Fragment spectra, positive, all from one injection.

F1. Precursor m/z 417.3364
strong (>30%): 149.133 [C11H17+] 177.128 [C12H17O+] 189.164 [C14H21+] 207.175 [C14H23O+] 399.326 [C27H43O2+]
medium (5-30%): 69.071 [C5H9+] 79.055 [C6H7+] 81.070 [C6H9+] 91.055 [C7H7+] 93.071 [C7H9+] 95.086 [C7H11+] 105.070 [C8H9+] 107.086 [C8H11+] 109.102 [C8H13+] 119.086 [C9H11+] 121.101 [C9H13+] 133.101 [C10H13+] 135.117 [C10H15+] 145.101 [C11H13+] 147.117 [C11H15+] 159.117 [C12H15+] 163.148 [C12H19+] 381.316 [C27H41O+] 417.338 [precursor]
weak (<5%): 67.055 [C5H7+] 123.117 [C9H15+] 161.133 187.148
Assignment: Level 3: related to the [M+H]+ ion of a known compound, C=C(C)C1CCC2(C)C(CCC3C4(C)CCC(C)(C)C(O)C4CCC32C)C1(C)CCC(=O)O, with -C3H6 (-42.0470 Da). So [M+H]+ of C27H44O3. Treat the relationship as a lead only. CE 27.5.

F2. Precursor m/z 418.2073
strong (>30%): 105.070 [C8H9+] 133.101 [C10H13+] 161.096 [C11H13O+] 167.070 [C9H11O3+] 189.091 [C12H13O2+] 193.122 [C12H17O2+] 221.117 [C13H17O3+]
medium (5-30%): 79.055 [C6H7+] 81.071 [C6H9+] 85.029 [C4H5O2+] 85.065 [C5H9O+] 91.055 [C7H7+] 93.070 [C7H9+] 95.086 [C7H11+] 107.086 [C8H11+] 113.060 [C6H9O2+] 119.086 [C9H11+] 121.065 [C8H9O+] 133.065 [C9H9O+] 137.096 [C9H13O+] 163.112 [C11H15O+] 165.091 [C10H13O2+] 168.074 181.049 [C9H9O4+] 182.053 207.102 [C12H15O3+] 388.147
weak (<5%): 69.034 [C4H5O+] 103.055 [C8H7+] 123.044 [C7H7O2+] 143.085 [C11H11+] 145.101 [C11H13+] 146.072 192.074 239.127
Assignment: Ion C19H32NO9+, likely [M+NH4]+ of C19H28O9; structure open. Estimated probability 0.98. CE 27.5.

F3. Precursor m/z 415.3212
strong (>30%): 415.321 [precursor]
medium (5-30%): 93.070 [C7H9+] 95.086 [C7H11+] 105.070 [C8H9+] 107.086 [C8H11+] 109.102 [C8H13+] 119.086 [C9H11+] 121.102 [C9H13+] 133.102 [C10H13+] 135.117 [C10H15+] 145.102 [C11H13+] 147.117 [C11H15+] 201.164 [C15H21+]
weak (<5%): 67.055 [C5H7+] 69.071 [C5H9+] 79.055 [C6H7+] 81.071 [C6H9+] 91.055 [C7H7+] 123.117 131.086 [C10H11+] 149.133 [C11H17+] 159.117 [C12H15+] 161.133 [C12H17+] 173.133 [C13H17+] 175.112 175.148 [C13H19+] 177.128 185.133 187.149 [C14H19+] 189.164 [C14H21+] 203.143 203.180 [C15H23+] 207.175 243.175 379.301 [C27H39O+] 397.310 [C27H41O2+]
Assignment: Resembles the [M+H-H2O]+ spectrum of Asiatic Acid (CC1CCC2(C(=O)O)CCC3(C)C(=CCC4C5(C)CC(O)C(O)C(C)(CO)C5CCC43C)C2C1C, m/z 471.3469); the precursor differs by -C3H4O. Ion formula C27H43O3+. The link is tentative. CE 27.5.

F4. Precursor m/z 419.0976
strong (>30%): 287.055 [C15H11O6+]
medium (5-30%): 73.029 [C3H5O2+]
Assignment: Kaempferol-3-O-arabinoside, C20H18O10, [M+H]+, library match (level 2). SMILES O=c1c(OC2OCC(O)C(O)C2O)c(-c2ccc(O)cc2)oc2cc(O)cc(O)c12 Isomers are not excluded. CE 27.5.

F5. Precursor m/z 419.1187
strong (>30%): 69.034 [C4H5O+] 81.034 [C5H5O+] 85.029 [C4H5O2+] 87.008 [C3H3O3+] 97.029 [C5H5O2+] 109.029 [C6H5O2+] 111.044 [C6H7O2+] 127.039 [C6H7O3+] 139.039 [C7H7O3+] 145.050 [C6H9O4+] 163.039 [C9H7O3+] 171.065 [C8H11O4+] 195.065 [C10H11O4+] 279.086 [C14H15O6+]
medium (5-30%): 53.039 [C4H5+] 55.019 [C3H3O+] 61.029 [C2H5O2+] 73.029 [C3H5O2+] 98.976 99.044 [C5H7O2+] 105.019 [C3H5O4+] 106.066 107.050 [C7H7O+] 107.069 121.029 [C7H5O2+] 129.018 [C5H5O4+] 135.044 [C8H7O2+] 153.018 [C7H5O4+] 159.029 [C6H7O5+] 170.063 181.049 [C9H9O4+] 207.065 [C11H11O4+] 213.076 [C10H13O5+] 237.075 261.076 [C14H13O5+] 273.091
Assignment: Ion formula C17H23O12+; adduct and structure open. Estimated probability 1.00. CE 27.5.

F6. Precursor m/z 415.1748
strong (>30%): 137.060 [C8H9O2+] 273.112 [C16H17O4+] 397.165 [C23H25O6+]
medium (5-30%): 79.055 [C6H7+] 81.070 [C6H9+] 85.029 [C4H5O2+] 91.055 [C7H7+] 123.081 [C8H11O+] 131.086 [C10H11+] 151.075 [C9H11O2+] 153.018 [C7H5O4+] 161.059 [C10H9O2+] 167.070 [C9H11O3+] 167.107 [C10H15O2+] 175.075 [C11H11O2+] 182.072 185.096 [C13H13O+] 187.075 [C12H11O2+] 191.070 [C11H11O3+] 197.096 [C14H13O+] 198.067 [C13H10O2+•] 199.075 [C13H11O2+] 213.091 [C14H13O2+] 215.106 [C14H15O2+] 225.091 [C15H13O2+] 243.102 [C15H15O3+] 351.122 [C21H19O5+] 354.145 367.153 371.075
weak (<5%): 69.034 [C4H5O+] 109.065 [C7H9O+] 129.070 [C10H9+] 210.067 255.101 349.144 [C22H21O4+]
Assignment: Ion C23H27O7+, likely [M+H]+ of C23H26O7; structure open. Estimated probability 0.92. CE 27.5.

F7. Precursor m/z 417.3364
strong (>30%): 93.070 [C7H9+] 95.086 [C7H11+] 107.086 [C8H11+] 109.102 [C8H13+] 119.086 [C9H11+] 121.102 [C9H13+] 133.101 [C10H13+] 135.117 [C10H15+] 147.117 [C11H15+] 191.179 203.180 [C15H23+] 381.315 [C27H41O+]
medium (5-30%): 55.055 67.055 [C5H7+] 79.055 [C6H7+] 81.071 [C6H9+] 105.070 [C8H9+] 123.117 [C9H15+] 131.086 [C10H11+] 145.101 [C11H13+] 149.133 [C11H17+] 159.117 [C12H15+] 161.133 [C12H17+] 163.148 [C12H19+] 173.133 [C13H17+] 175.148 [C13H19+] 177.127 177.164 [C13H21+] 187.148 [C14H19+] 189.164 [C14H21+] 201.164 [C15H21+] 219.174 285.222 363.304 [C27H39+] 399.328 [C27H43O2+] 417.335 [precursor]
Assignment: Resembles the [M+H-H2O]+ spectrum of Panaxatriol (CC1(C)CCCC(C)(C2CCC3(C)C2C(O)CC2C4(C)CCC(O)C(C)(C)C4C(O)CC23C)O1, m/z 459.3833); the precursor differs by -C3H6. Ion formula C27H45O3+. Treat the relationship as a lead only. CE 27.5.

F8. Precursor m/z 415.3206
strong (>30%): 81.071 [C6H9+] 93.070 [C7H9+] 95.086 [C7H11+] 105.070 [C8H9+] 107.086 [C8H11+] 109.102 [C8H13+] 119.086 [C9H11+] 121.102 [C9H13+] 133.101 [C10H13+] 135.117 [C10H15+] 147.117 [C11H15+] 191.180 [C14H23+] 397.309 [C27H41O2+] 415.320 [precursor]
medium (5-30%): 55.055 [C4H7+] 67.055 [C5H7+] 69.071 [C5H9+] 79.055 [C6H7+] 91.055 [C7H7+] 123.117 145.101 [C11H13+] 149.133 [C11H17+] 159.117 [C12H15+] 161.133 [C12H17+] 163.148 [C12H19+] 171.117 [C13H15+] 175.112 175.149 [C13H19+] 189.128 189.164 [C14H21+] 193.123 201.164 [C15H21+] 203.179 [C15H23+] 207.175 217.196 379.301 [C27H39O+]
Assignment: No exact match. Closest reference: Asiatic Acid, CC1CCC2(C(=O)O)CCC3(C)C(=CCC4C5(C)CC(O)C(O)C(C)(CO)C5CCC43C)C2C1C ([M+H-H2O]+ 471.3469), shifted by -56.0262 (-C3H4O). That gives C27H43O3+. The link is tentative. CE 27.5.

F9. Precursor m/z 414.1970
strong (>30%): 69.034 [C4H5O+] 73.029 [C3H5O2+] 85.029 [C4H5O2+] 97.029 [C5H5O2+] 127.039 [C6H7O3+] 133.050 [C5H9O4+] 145.050 [C6H9O4+]
medium (5-30%): 55.019 [C3H3O+] 57.034 [C3H5O+] 61.029 [C2H5O2+] 70.066 81.034 [C5H5O+] 85.065 [C5H9O+] 87.045 [C4H7O2+] 91.040 [C3H7O3+] 99.045 [C5H7O2+] 109.029 [C6H5O2+] 115.039 [C5H7O3+] 150.077 [C5H12NO4+] 163.060 [C6H11O5+] 180.087 [C6H14NO5+] 241.071 259.082
weak (<5%): 71.014 [C3H3O2+] 103.040 [C4H7O3+] 112.076 132.066 164.071 [C9H10NO2+] 247.118 [C11H19O6+]
Assignment: Ion C16H32NO11+, likely [M+NH4]+ of C16H28O11; structure open. Estimated probability 0.99. CE 27.5.
Chance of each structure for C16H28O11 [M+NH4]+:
- 0.13 CC(C)CC(=O)OC1OC(COC2OCC(O)C(O)C2O)C(O)C(O)C1O (in silico)
- 0.06 CCC(C)C(=O)OC1OC(COC2OCC(O)C(O)C2O)C(O)C(O)C1O
- 0.81 not listed

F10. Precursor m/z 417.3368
strong (>30%): 81.071 [C6H9+] 93.071 [C7H9+] 95.086 [C7H11+] 105.071 [C8H9+] 107.086 [C8H11+] 109.102 [C8H13+] 119.086 [C9H11+] 121.102 [C9H13+] 133.101 [C10H13+] 135.117 [C10H15+] 147.117 [C11H15+] 191.180 203.180 [C15H23+] 381.316 [C27H41O+] 399.327 [C27H43O2+] 417.341 [precursor]
medium (5-30%): 67.055 [C5H7+] 69.071 [C5H9+] 79.055 [C6H7+] 91.055 [C7H7+] 123.117 [C9H15+] 131.086 [C10H11+] 145.101 [C11H13+] 149.133 [C11H17+] 159.117 [C12H15+] 161.133 [C12H17+] 163.148 [C12H19+] 173.133 [C13H17+] 175.149 [C13H19+] 177.128 177.164 [C13H21+] 187.148 [C14H19+] 189.164 [C14H21+] 201.164 [C15H21+] 207.175 [C14H23O+] 363.305 [C27H39+]
Assignment: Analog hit: Panaxatriol | CC1(C)CCCC(C)(C2CCC3(C)C2C(O)CC2C4(C)CCC(O)C(C)(C)C4C(O)CC23C)O1 | [M+H-H2O]+ | delta -42.0470 | -C3H6. That gives C27H45O3+. The scaffold is a hypothesis. CE 27.5.

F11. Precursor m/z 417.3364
strong (>30%): 67.055 [C5H7+] 81.071 [C6H9+] 93.070 [C7H9+] 95.086 [C7H11+] 105.071 [C8H9+] 107.086 [C8H11+] 109.102 [C8H13+] 119.086 [C9H11+] 121.101 [C9H13+] 123.117 [C9H15+] 133.101 [C10H13+] 135.117 [C10H15+] 147.117 [C11H15+] 159.117 [C12H15+] 163.148 [C12H19+] 191.180 [C14H23+] 195.138 [C12H19O2+] 381.316 [C27H41O+] 399.327 [C27H43O2+]
medium (5-30%): 55.055 [C4H7+] 69.071 [C5H9+] 79.055 [C6H7+] 83.086 [C6H11+] 91.055 [C7H7+] 145.101 [C11H13+] 149.133 [C11H17+] 161.133 [C12H17+] 173.132 [C13H17+] 175.148 [C13H19+] 177.127 [C12H17O+] 189.164 [C14H21+] 191.143 203.180 [C15H23+] 207.138 [C13H19O2+] 209.154 [C13H21O2+] 217.195 [C16H25+]
Assignment: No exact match. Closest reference: ChenoDeoxyCholic acid, CC(CCC(=O)O)C1CCC2C3C(O)CC4CC(O)CCC4(C)C3CCC12C ([M+H-H2O]+ 375.2894), shifted by +42.0470 (+C3H6). Ion formula C27H45O3+. The scaffold is a hypothesis. CE 27.5.

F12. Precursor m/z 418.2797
strong (>30%): 109.102 [C8H13+] 135.117 [C10H15+] 175.148 [C13H19+] 193.159 [C13H21O+] 211.169 [C13H23O2+]
medium (5-30%): 67.055 [C5H7+] 69.034 [C4H5O+] 69.071 [C5H9+] 81.071 [C6H9+] 83.050 [C5H7O+] 85.029 [C4H5O2+] 93.070 [C7H9+] 95.086 [C7H11+] 105.070 [C8H9+] 107.086 [C8H11+] 109.065 [C7H9O+] 119.086 [C9H11+] 121.101 [C9H13+] 123.081 [C8H11O+] 133.101 [C10H13+] 137.059 [C8H9O2+] 137.096 [C9H13O+] 149.132 [C11H17+] 151.148 [C11H19+] 163.039 [C9H7O3+] 167.070 [C9H11O3+] 168.074 181.049 [C9H9O4+] 287.055 287.091 342.103 385.116
weak (<5%): 56.966 123.117 [C9H15+] 151.112 [C10H15O+] 161.059 [C10H9O2+]
Assignment: Ion C21H40NO7+, likely [M+NH4]+ of C21H36O7; structure open. Estimated probability 0.97. CE 27.5.

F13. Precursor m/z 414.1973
strong (>30%): 55.055 [C4H7+] 59.050 [C3H7O+] 69.034 [C4H5O+] 81.034 [C5H5O+] 83.050 [C5H7O+] 85.029 [C4H5O2+] 89.060 [C4H9O2+] 97.029 [C5H5O2+] 101.060 [C5H9O2+] 109.029 [C6H5O2+] 119.071 [C5H11O3+] 127.039 [C6H7O3+] 145.050 [C6H9O4+] 245.102
medium (5-30%): 56.966 57.034 [C3H5O+] 61.029 [C2H5O2+] 70.066 72.082 73.029 [C3H5O2+] 73.066 [C4H9O+] 90.092 98.061 98.976 99.045 [C5H7O2+] 110.061 124.076 135.065 [C5H11O4+] 137.060 [C8H9O2+] 142.086 153.018 [C7H5O4+] 163.039 [C9H7O3+] 227.091 [C11H15O5+] 252.122 263.113 [C11H19O7+] 339.111
Assignment: Ion C16H32NO11+, likely [M+NH4]+ of C16H28O11; structure open. Estimated probability 1.00. CE 27.5.

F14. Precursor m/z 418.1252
strong (>30%): 225.066 [C13H9N2O2+] 313.082 [C16H13N2O5+] 400.114 [C19H18N3O7+] 418.124 [precursor]
medium (5-30%): 155.060 [C10H7N2+] 167.072 169.076 [C11H9N2+] 179.060 [C12H7N2+] 183.056 [C11H7N2O+] 185.071 [C11H9N2O+] 193.076 [C13H9N2+] 195.055 [C12H7N2O+] 196.063 [C12H8N2O+•] 197.071 [C12H9N2O+] 213.066 [C12H9N2O2+] 221.071 [C14H9N2O+] 229.061 [C12H9N2O3+] 238.053 239.082 [C14H11N2O2+] 243.077 [C13H11N2O3+] 249.067 [C15H9N2O2+] 253.061 [C14H9N2O3+] 256.064 267.077 [C15H11N2O3+] 271.072 [C14H11N2O4+] 277.061 [C16H9N2O3+] 285.087 [C15H13N2O4+] 295.072 [C16H11N2O4+] 331.093 [C16H15N2O6+] 358.103 [C17H16N3O6+]
weak (<5%): 123.080 [C8H11O+] 198.055 [C12H8NO2+] 207.055 [C13H7N2O+] 211.087 [C13H11N2O+] 257.056 [C13H9N2O4+] 382.102
Assignment: Ion C19H20N3O8+, likely [M+H]+ of C19H19N3O8; structure open. Estimated probability 0.97. CE 27.5.

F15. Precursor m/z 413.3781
strong (>30%): 81.071 [C6H9+] 93.070 [C7H9+] 95.086 [C7H11+] 107.086 [C8H11+] 109.102 [C8H13+] 121.101 [C9H13+] 123.117 [C9H15+] 149.133 [C11H17+] 163.148 [C12H19+] 177.164 [C13H21+] 203.180 [C15H23+] 395.368 [C29H47+] 413.378 [precursor]
medium (5-30%): 55.055 [C4H7+] 67.055 [C5H7+] 69.071 [C5H9+] 79.055 [C6H7+] 83.086 [C6H11+] 91.055 [C7H7+] 97.102 [C7H13+] 105.070 [C8H9+] 111.117 119.086 [C9H11+] 133.101 [C10H13+] 135.117 [C10H15+] 137.133 [C10H17+] 147.117 [C11H15+] 151.148 161.133 [C12H17+] 165.128 175.148 [C13H19+] 179.143 [C12H19O+] 189.164 [C14H21+] 191.180 [C14H23+] 205.196 [C15H25+] 217.195 [C16H25+]
Assignment: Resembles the [M+H]+ spectrum of Allobetulin (CC1(C)CCC23CCC4(C)C(CCC5C6(C)CCC(O)C(C)(C)C6CCC54C)C2C1OC3, m/z 443.3884); the precursor differs by -CH2O. Formula C29H48O, [M+H]+. CE 27.5.

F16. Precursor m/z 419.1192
strong (>30%): 69.034 [C4H5O+] 81.034 [C5H5O+] 85.029 [C4H5O2+] 87.008 [C3H3O3+] 97.029 [C5H5O2+] 109.029 [C6H5O2+] 127.039 [C6H7O3+] 139.039 [C7H7O3+] 145.050 [C6H9O4+] 163.039 [C9H7O3+] 171.065 [C8H11O4+] 195.066 [C10H11O4+]
medium (5-30%): 53.040 [C4H5+] 55.019 [C3H3O+] 57.034 [C3H5O+] 61.029 [C2H5O2+] 65.039 [C5H5+] 68.998 [C3HO2+] 71.050 [C4H7O+] 73.029 [C3H5O2+] 99.045 [C5H7O2+] 105.019 [C3H5O4+] 106.065 107.050 [C7H7O+] 107.069 111.044 [C6H7O2+] 129.018 [C5H5O4+] 135.044 [C8H7O2+] 137.060 [C8H9O2+] 159.029 [C6H7O5+] 181.050 [C9H9O4+] 213.076 [C10H13O5+] 231.050 [C9H11O7+] 237.076 [C12H13O5+] 261.076 [C14H13O5+] 279.087 [C14H15O6+]
Assignment: Ion C17H23O12+, likely [M+H]+ of C17H22O12; structure open. Class: Organooxygen compounds. Estimated probability 1.00. CE 27.5.
Chance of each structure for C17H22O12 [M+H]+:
- 0.19 COc1cc(OC2OC(COC(=O)CC(=O)O)C(O)C(O)C2O)cc(OC)c1O (in silico)
- 0.81 not listed

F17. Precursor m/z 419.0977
strong (>30%): 287.055 [C15H11O6+]
medium (5-30%): 167.070 249.113
weak (<5%): 153.018 [C7H5O4+] 401.159
Assignment: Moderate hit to Juglanin, O=c1c(OC2OC(CO)C(O)C2O)c(-c2ccc(O)cc2)oc2cc(O)cc(O)c12; C20H18O10 as [M+H]+. The formula is firmer than the structure. The spectrum does not separate it from Kaempferol-3-O-arabinoside (O=c1c(OC2OCC(O)C(O)C2O)c(-c2ccc(O)cc2)oc2cc(O)cc(O)c12). CE 27.5.

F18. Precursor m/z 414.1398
strong (>30%): 188.071 [C11H10NO2+] 204.066 [C11H10NO3+] 234.076 [C12H12NO4+] 252.087 [C12H14NO5+] 414.139 [precursor]
medium (5-30%): 69.034 [C4H5O+] 85.029 [C4H5O2+] 97.029 [C5H5O2+] 98.976 127.039 [C6H7O3+] 145.050 [C6H9O4+] 147.068 175.063 [C10H9NO2+•] 216.066 [C12H10NO3+]
weak (<5%): 85.065 [C5H9O+] 176.071 [C10H10NO2+] 186.055 [C11H8NO2+]
Assignment: Ion formula C18H24NO10+; adduct and structure open. Estimated probability 0.93. CE 27.5.

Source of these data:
Organism listed for the study: Camellia sinensis
Mass spectrometer: Q Exactive
Study: Reference metabolome of Camellia sinensis, several tissues, redundant spectra removed
